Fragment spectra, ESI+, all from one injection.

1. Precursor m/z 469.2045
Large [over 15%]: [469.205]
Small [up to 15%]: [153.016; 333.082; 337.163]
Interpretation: Ion formula C21H34NaO10+; adduct and structure open. Estimated probability 0.91. Retention time: 266 s.

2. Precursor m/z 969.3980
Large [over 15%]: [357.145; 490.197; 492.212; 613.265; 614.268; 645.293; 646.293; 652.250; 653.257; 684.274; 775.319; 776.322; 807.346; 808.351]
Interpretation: C47H61N4O18+; most likely C47H60N4O18 as [M+H]+. No structure assigned. Estimated probability 0.92. Retention time: 269 s.

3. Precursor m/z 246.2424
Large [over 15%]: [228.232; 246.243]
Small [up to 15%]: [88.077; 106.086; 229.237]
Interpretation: Ion formula C14H32NO2+; adduct and structure open. Estimated probability 1.00. Retention time: 303 s.

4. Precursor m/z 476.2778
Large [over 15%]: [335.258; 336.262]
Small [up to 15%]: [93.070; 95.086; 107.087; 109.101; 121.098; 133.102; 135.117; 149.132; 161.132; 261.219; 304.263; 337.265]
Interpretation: Level 3: LPE 18:3 | C23H42NO7P | [M+H]+. The chain is known only by its carbons and double bonds. Retention time: 383 s.

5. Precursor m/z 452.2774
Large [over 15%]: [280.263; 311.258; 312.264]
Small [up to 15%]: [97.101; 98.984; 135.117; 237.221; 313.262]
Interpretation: Fragments: 311.258 C19H35O3+, 280.263 C18H34NO+. [M+H]+ of LPE 16:1, C21H42NO7P (rule-based lipid annotation). Retention time: 395 s.

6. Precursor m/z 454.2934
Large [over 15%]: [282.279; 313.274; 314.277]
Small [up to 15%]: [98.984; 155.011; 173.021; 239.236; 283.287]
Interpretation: Fragments are those of a lysophosphatidylethanolamine. Mass fits LPE 16:0, C21H44NO7P, as [M+H]+. The spectrum gives chain length, not branching or attachment site. Retention time: 419 s.

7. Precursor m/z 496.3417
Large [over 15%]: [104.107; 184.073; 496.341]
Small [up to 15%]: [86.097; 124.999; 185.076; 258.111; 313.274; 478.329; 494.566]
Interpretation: Assigned ions: 313.274 C19H37O3+, 184.073 C5H15NO4P+, 124.999 C2H6O4P+, 104.107 C5H14NO+. lysophosphatidylcholine; LPC 16:0; C24H50NO7P; [M+H]+. The spectrum gives chain length, not branching or attachment site. Retention time: 421 s.

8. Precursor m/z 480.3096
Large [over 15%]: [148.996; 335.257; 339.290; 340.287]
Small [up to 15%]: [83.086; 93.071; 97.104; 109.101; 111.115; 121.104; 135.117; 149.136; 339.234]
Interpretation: Main product ions: 339.290 C21H39O3+, 335.257 C21H35O3+, 135.117 C10H15+, 109.101 C8H13+, 83.086 C6H11+. LPE 18:1, C23H46NO7P, [M+H]+; lysophosphatidylethanolamine by its class-specific fragments. Retention time: 423 s.

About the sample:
Source given for the study: food metagenome
Mass spectrometer: maXis
Run details: material: Mango_raw
Dataset: Qemistree Food data set with inputs
Accession: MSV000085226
